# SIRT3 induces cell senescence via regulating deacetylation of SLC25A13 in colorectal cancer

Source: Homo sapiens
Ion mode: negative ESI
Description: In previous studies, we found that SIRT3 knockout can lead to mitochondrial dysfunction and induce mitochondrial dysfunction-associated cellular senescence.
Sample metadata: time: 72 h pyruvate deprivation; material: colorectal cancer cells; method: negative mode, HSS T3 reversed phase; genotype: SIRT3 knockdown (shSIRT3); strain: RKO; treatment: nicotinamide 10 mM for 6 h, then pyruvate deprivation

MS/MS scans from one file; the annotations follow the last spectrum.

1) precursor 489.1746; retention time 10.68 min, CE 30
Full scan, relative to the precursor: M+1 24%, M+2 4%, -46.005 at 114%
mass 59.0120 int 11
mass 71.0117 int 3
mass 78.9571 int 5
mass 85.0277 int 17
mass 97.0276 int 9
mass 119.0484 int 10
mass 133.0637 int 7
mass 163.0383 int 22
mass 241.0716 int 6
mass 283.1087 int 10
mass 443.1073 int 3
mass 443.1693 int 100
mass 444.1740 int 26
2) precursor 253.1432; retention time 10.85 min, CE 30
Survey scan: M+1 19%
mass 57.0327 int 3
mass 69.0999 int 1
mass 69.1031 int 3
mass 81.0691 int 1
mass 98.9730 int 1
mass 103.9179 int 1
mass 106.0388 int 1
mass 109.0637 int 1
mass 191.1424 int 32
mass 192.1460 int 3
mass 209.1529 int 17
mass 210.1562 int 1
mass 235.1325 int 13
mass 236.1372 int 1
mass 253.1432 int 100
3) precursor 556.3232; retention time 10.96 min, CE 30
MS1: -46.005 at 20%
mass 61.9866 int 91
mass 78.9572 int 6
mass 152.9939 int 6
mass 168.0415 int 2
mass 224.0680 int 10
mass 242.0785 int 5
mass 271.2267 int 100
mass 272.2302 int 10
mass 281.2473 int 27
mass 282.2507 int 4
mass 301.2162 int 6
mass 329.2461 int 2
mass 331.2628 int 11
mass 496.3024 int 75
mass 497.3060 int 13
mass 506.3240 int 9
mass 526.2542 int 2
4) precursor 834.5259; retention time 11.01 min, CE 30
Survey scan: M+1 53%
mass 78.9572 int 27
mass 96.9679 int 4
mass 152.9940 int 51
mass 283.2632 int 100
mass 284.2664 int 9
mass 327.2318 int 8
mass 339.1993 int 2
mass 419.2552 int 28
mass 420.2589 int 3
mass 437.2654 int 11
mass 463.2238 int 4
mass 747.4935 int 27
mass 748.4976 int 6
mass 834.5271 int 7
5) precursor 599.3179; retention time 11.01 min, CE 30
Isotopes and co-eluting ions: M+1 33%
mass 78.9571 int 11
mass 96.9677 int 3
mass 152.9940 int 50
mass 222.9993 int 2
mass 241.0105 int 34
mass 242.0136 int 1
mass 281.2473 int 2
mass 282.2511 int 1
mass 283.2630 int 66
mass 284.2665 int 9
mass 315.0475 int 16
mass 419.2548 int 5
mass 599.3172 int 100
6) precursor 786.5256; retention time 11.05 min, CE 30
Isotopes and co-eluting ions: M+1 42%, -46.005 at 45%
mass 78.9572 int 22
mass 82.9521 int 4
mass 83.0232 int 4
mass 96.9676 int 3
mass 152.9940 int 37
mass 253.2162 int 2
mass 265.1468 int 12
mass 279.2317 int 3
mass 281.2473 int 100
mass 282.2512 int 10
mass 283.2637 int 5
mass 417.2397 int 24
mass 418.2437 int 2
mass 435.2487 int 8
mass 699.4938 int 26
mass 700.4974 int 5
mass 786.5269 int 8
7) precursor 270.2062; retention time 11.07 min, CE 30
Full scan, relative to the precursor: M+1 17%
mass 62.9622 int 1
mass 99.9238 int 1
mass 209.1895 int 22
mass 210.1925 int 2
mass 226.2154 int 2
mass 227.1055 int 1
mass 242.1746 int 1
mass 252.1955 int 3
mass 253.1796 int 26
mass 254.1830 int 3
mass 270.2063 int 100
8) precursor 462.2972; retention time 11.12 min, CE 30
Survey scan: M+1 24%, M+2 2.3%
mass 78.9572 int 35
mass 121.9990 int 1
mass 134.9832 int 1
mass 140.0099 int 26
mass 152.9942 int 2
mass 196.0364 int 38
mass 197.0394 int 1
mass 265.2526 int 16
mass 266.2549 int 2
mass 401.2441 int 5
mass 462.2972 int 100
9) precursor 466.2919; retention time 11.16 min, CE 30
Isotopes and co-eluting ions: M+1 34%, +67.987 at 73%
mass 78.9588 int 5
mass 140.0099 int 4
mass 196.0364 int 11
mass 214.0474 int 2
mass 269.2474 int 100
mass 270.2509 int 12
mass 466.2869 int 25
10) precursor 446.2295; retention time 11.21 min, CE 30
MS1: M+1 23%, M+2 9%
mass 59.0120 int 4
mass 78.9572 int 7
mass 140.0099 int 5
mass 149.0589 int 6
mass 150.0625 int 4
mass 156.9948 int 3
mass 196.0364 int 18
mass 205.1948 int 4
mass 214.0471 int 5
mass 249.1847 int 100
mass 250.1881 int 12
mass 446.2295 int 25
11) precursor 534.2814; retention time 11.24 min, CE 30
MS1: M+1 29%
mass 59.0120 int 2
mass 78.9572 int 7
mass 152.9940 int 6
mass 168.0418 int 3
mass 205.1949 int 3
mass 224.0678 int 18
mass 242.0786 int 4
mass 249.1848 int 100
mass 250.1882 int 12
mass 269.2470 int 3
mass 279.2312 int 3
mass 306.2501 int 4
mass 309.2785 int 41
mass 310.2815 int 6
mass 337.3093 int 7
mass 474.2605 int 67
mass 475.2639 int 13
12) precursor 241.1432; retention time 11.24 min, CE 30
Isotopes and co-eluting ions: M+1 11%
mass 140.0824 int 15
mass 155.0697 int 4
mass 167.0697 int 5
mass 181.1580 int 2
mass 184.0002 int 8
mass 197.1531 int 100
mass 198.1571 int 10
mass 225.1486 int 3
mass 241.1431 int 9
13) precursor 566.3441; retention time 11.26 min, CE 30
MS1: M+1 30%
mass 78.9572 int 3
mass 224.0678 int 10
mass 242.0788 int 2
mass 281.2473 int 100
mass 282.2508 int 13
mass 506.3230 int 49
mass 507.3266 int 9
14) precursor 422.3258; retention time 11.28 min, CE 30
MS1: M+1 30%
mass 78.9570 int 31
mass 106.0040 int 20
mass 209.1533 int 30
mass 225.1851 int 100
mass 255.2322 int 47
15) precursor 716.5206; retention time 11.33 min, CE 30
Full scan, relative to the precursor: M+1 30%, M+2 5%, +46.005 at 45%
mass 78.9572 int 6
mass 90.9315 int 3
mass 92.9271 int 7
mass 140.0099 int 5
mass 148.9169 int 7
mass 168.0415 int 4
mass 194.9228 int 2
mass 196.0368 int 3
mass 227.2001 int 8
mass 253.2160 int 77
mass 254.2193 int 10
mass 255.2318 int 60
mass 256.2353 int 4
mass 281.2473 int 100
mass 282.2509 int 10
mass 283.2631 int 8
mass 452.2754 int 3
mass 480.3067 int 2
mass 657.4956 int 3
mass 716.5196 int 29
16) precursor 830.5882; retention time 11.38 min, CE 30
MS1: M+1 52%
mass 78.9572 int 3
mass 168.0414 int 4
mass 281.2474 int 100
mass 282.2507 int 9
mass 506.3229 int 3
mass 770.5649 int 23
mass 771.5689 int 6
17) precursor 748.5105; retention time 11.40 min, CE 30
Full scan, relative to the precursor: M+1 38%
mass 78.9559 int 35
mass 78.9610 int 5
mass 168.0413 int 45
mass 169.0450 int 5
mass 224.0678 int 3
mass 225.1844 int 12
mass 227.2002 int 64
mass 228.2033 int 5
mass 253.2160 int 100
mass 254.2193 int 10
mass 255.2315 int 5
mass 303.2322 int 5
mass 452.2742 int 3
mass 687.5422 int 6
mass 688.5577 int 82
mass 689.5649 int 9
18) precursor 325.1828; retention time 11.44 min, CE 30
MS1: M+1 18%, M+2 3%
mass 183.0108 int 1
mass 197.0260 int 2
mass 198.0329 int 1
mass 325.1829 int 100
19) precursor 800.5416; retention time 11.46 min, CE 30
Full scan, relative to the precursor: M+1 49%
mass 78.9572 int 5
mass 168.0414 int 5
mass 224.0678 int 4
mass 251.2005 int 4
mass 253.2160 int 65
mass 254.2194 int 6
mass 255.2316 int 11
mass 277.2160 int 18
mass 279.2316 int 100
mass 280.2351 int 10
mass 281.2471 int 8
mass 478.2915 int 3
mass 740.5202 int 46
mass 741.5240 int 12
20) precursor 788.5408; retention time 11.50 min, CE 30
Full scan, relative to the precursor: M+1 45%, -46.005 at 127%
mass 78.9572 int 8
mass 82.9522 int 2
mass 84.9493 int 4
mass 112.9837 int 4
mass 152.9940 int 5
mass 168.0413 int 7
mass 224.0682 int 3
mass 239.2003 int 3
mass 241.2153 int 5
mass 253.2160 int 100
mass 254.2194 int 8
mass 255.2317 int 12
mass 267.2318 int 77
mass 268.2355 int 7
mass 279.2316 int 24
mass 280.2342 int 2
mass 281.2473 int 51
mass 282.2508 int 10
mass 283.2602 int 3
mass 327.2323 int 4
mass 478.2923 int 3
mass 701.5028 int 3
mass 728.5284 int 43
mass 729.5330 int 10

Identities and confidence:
1 (489.1746): Ion formula C25H29O10-; adduct and structure open.
Peaks:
163.0383 C9H7O3-
443.1693 C24H27O8-
2 (253.1432): C14H21O4-; most likely C14H22O4 as [M-H]-. No structure assigned. Estimated probability 0.99.
Peaks:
191.1424 C13H19O-
209.1529 C13H21O2-
235.1325 C14H19O3-
253.1432 C14H21O4- precursor
3 (556.3232): Ion formula C25H51NO10P-; adduct and structure open. Likely class: Glycerophospholipids. Estimated probability 0.99.
Peaks:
152.9939 C3H6O5P-
224.0680 C7H15NO5P-
242.0785 C7H17NO6P-
271.2267 C16H31O3-
281.2473 C18H33O2-
301.2162 C20H29O2-
331.2628 C22H35O2-
496.3024 C23H47NO8P-
4 (834.5259): PS 18:0_22:6, C46H78NO10P, [M-H]-; phosphatidylserine by its class-specific fragments. Double-bond positions are not determined.
Peaks:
152.9940 C3H6O5P-
283.2632 C18H35O2-
327.2318 C22H31O2-
437.2654 C21H42O7P-
747.4935 C43H72O8P-
834.5271 C46H77NO10P- precursor
5 (599.3179): LPI 18:0, C27H53O12P, [M-H]-; lysophosphatidylinositol by its class-specific fragments.
Peaks:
152.9940 C3H6O5P-
241.0105 C6H10O8P-
283.2630 C18H35O2-
315.0475 C9H16O10P-
419.2548 C21H40O6P-
599.3172 C27H52O12P- precursor
6 (786.5256): Fragments are those of a phosphatidylserine. Mass fits PS 18:1_18:1, C42H78NO10P, as [M-H]-. Double-bond positions are not determined.
Peaks:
152.9940 C3H6O5P-
281.2473 C18H33O2-
435.2487 C21H40O7P-
699.4938 C39H72O8P-
786.5269 C42H77NO10P- precursor
7 (270.2062): C15H28NO3-; most likely C15H29NO3 as [M-H]-. No structure assigned. Likely class: Fatty Acyls. Estimated probability 0.99.
Peaks:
209.1895 C14H25O-
226.2154 C14H28NO-
252.1955 C15H26NO2-
253.1796 C15H25O3-
270.2063 C15H28NO3- precursor
Structure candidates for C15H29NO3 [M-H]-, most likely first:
15-amino-15-oxopentadecanoic acid, NC(=O)CCCCCCCCCCCCCC(=O)O (in silico): 20%
other: 80%
8 (462.2972): Ion formula C23H45NO6P-; adduct and structure open. Likely class: Glycerophospholipids.
Peaks:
140.0099 C2H7NO4P-
152.9942 C3H6O5P-
196.0364 C5H11NO5P-
265.2526 C18H33O-
401.2441 C21H38O5P-
462.2972 C23H45NO6P- precursor
9 (466.2919): Lipid: LPE 17:0 (C22H46NO7P, [M-H]-). Branching and the place of the chain on the backbone are not determined.
Peaks:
78.9588 O3P-
196.0364 C5H11NO5P-
269.2474 C17H33O2-
466.2869 C22H45NO7P- precursor
10 (446.2295): Lipid: LPE 16:3 (C21H38NO7P, [M-H]-). Double-bond position and branching are not determined.
Peaks:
149.0589 C9H9O2-
196.0364 C5H11NO5P-
214.0471 C5H13NO6P-
249.1847 C16H25O2-
446.2295 C21H37NO7P- precursor
11 (534.2814): Lipid: LPC 16:3 (C24H44NO7P, [M+HCOO]-).
Peaks:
152.9940 C3H6O5P-
224.0678 C7H15NO5P-
242.0786 C7H17NO6P-
249.1848 C16H25O2-
474.2605 C23H41NO7P-
12 (241.1432): C13H21O4-; most likely C13H22O4 as [M-H]-. No structure assigned. Estimated probability 0.95.
Peaks:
155.0697 C8H11O3-
167.0697 C9H11O3-
197.1531 C12H21O2-
241.1431 C13H21O4- precursor
13 (566.3441): lysophosphatidylcholine; LPC 18:1; C26H52NO7P; [M+HCOO]-. The chain is known only by its carbons and double bonds.
Peaks:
224.0678 C7H15NO5P-
281.2473 C18H33O2-
506.3230 C25H49NO7P-
14 (422.3258): Ion formula C25H44NO4-; adduct and structure open. Estimated probability 0.94.
Peaks:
209.1533 C13H21O2-
225.1851 C14H25O2-
255.2322 C16H31O2-
15 (716.5206): Lipid: PE 16:0_18:1 (C39H76NO8P, [M-H]-). Chain lengths come from the fragments; sn-positions and double-bond positions are open.
Peaks:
140.0099 C2H7NO4P-
168.0415 C4H11NO4P-
227.2001 C14H27O2-
253.2160 C16H29O2-
255.2318 C16H31O2-
281.2473 C18H33O2-
283.2631 C18H35O2-
716.5196 C39H75NO8P- precursor
16 (830.5882): Level 3: PC 18:1_18:1 | C44H84NO8P | [M+HCOO]-.
Peaks:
281.2474 C18H33O2-
770.5649 C43H81NO8P-
17 (748.5105): C39H75NO10P-; most likely C38H74NO8P as [M+HCOO]-. No structure assigned. Likely class: Glycerophospholipids. Estimated probability 0.97.
Peaks:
168.0413 C4H11NO4P-
225.1844 C14H25O2-
227.2002 C14H27O2-
253.2160 C16H29O2-
255.2315 C16H31O2-
18 (325.1828): C18H29O3S-; most likely C18H30O3S as [M-H]-. No structure assigned. Likely class: Benzene and substituted derivatives.
Peaks:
183.0108 C8H7O3S-
197.0260 C9H9O3S-
325.1829 C18H29O3S- precursor
Structure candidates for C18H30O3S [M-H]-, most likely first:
4-dodecan-3-ylbenzenesulfonic acid, CCCCCCCCCC(CC)c1ccc(S(=O)(=O)O)cc1: 28%
other: 72%
19 (800.5416): Fragments are those of a phosphatidylcholine. Mass fits PC 16:1_18:2, C42H78NO8P, as [M+HCOO]-. Chain lengths come from the fragments; sn-positions and double-bond positions are open.
Peaks:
168.0414 C4H11NO4P-
251.2005 C16H27O2-
253.2160 C16H29O2-
255.2316 C16H31O2-
277.2160 C18H29O2-
279.2316 C18H31O2-
281.2471 C18H33O2-
740.5202 C41H75NO8P-
20 (788.5408): Ion formula C42H79NO10P-; adduct and structure open. Likely class: Glycerophospholipids. Estimated probability 0.98.
Peaks:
152.9940 C3H6O5P-
168.0413 C4H11NO4P-
241.2153 C15H29O2-
253.2160 C16H29O2-
255.2317 C16H31O2-
267.2318 C17H31O2-
279.2316 C18H31O2-
281.2473 C18H33O2-
